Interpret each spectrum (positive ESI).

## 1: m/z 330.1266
strong (>30%): 182.0634 [C9H12NOS+ (*SCc1ncc(C)c(OC)c1C)] 330.1270 [C17H20N3O2S+ precursor]
medium (5-30%): 149.0711 [C8H9N2O+ (*c1nc2ccc(OC)cc2[nH]1)] 150.0915 [C9H12NO+ (*Cc1ncc(C)c(OC)c1C)] 151.0992 [C9H13NO+•] 297.1472 [C17H19N3O2+•]
weak (<5%): 120.0808 136.0757 168.1021 [C9H14NO2+] 181.0428 296.1397
Annotation: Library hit: Ufiprazole; C17H19N3O2S; [M+H]+; COc1ccc2nc(SCc3ncc(C)c(OC)c3C)[nH]c2c1. Class: Benzimidazoles. Retention time: 3.3 min.

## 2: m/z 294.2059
strong (>30%): 203.1066 221.1171 [C13H17O3+]
medium (5-30%): 140.1432 [C9H18N+] 161.0961 [C11H13O+] 294.2039 [C17H28NO3+ precursor]
weak (<5%): 90.9810 101.9824 128.9541 154.1589 165.0544 172.8036 175.1115 175.9655 179.1035 195.1865 205.7551 209.2013 220.1726 233.0925 234.0969 276.1417 277.1812 277.2159
Annotation: The ion is C17H28NO3+. Retention time: 5.2 min.

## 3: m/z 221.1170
strong (>30%): 165.0548 [C9H9O3+] 179.1068 [C11H15O2+] 221.1174 [C13H17O3+ precursor]
weak (<5%): 137.0598 161.0963 175.1123 193.1226 [C12H17O2+] 203.1071 [C13H15O2+]
Annotation: The ion is C13H17O3+. Retention time: 5.2 min.

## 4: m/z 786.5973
strong (>30%): 184.0727 [C5H15NO4P+]
medium (5-30%): 661.5990 662.6137
weak (<5%): 185.1093 524.4135 639.5902 640.6212 726.5392 [C41H77NO7P+] 727.5525 743.5165
Annotation: Fragments are those of a phosphatidylcholine. Mass fits PC 36:2, C44H84NO8P, as [M+H]+. Retention time: 21.5 min.

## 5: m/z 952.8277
strong (>30%): 653.5518 [C43H73O4+] 935.8069 [C61H107O6+]
medium (5-30%): 577.5189 [C37H69O4+] 603.5573 [C36H75O6+] 605.4960 631.5800 [C45H75O+] 651.5514 [C40H75O6+] 655.5829 [C40H79O6+] 679.5834 [C42H79O6+] 917.8130
weak (<5%): 287.2071 313.3142 315.2289 339.2673 341.2527 397.2751 575.5216 601.6114 625.5193 [C41H69O4+] 627.5380 629.5314 867.7855 894.8314
Annotation: Tentative composition C61H110NO6+. Retention time: 27.7 min.

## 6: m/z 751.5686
strong (>30%): 568.5062 692.4982 [C38H72NNaO6P+]
medium (5-30%): 146.9819 [C2H5NaO4P+] 569.5095 693.5029
weak (<5%): 184.0734 528.5137 546.5251 751.5720 [C41H81N2NaO6P+ precursor]
Annotation: Ion C41H81N2NaO6P+, likely [M+Na]+ of C41H81N2O6P; structure open. Class: Sphingolipids. Retention time: 18.4 min.

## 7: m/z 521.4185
strong (>30%): 457.4040 [C31H53O2+] 467.3882 [C32H51O2+] 485.3982 [C32H53O3+] 521.4197 [C32H57O5+ precursor]
medium (5-30%): 95.0853 [C7H11+] 104.1068 111.0439 [C6H7O2+] 184.0733 [C9H12O4+•] 185.0769 223.1693 [C14H23O2+] 345.2788 [C23H37O2+] 359.2936 [C24H39O2+] 373.3101 [C25H41O2+] 391.3565 [C26H47O2+] 503.4091 [C32H55O4+]
weak (<5%): 95.0490 [C6H7O+] 97.1009 [C7H13+] 101.0595 [C5H9O2+] 109.1011 [C8H13+] 121.1010 [C9H13+] 163.1482 [C12H19+] 331.2636 [C22H35O2+] 341.2828 387.3222 401.3393 [C27H45O2+] 439.3927 [C31H51O+] 449.3764 [C32H49O+] 462.2563
Annotation: Precursor ion composition C32H57O5+; no structure assigned. Retention time: 7.3 min.

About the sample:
Sample origin: Homo sapiens
Acquired on: LTQ Velos ETD
This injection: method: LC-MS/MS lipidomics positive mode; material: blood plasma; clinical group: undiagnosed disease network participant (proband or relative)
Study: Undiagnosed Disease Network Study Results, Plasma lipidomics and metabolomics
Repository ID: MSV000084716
